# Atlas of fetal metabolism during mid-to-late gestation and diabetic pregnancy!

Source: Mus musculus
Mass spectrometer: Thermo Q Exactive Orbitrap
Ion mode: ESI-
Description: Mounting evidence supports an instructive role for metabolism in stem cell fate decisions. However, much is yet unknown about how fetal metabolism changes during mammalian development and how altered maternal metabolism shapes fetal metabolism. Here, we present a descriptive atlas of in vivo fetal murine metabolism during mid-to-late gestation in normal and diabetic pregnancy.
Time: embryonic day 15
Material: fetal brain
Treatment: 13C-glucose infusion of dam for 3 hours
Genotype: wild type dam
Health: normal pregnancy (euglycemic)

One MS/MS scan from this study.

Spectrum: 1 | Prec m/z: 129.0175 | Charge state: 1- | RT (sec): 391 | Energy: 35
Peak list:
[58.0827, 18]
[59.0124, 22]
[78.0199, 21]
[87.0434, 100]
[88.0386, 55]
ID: Unassigned.
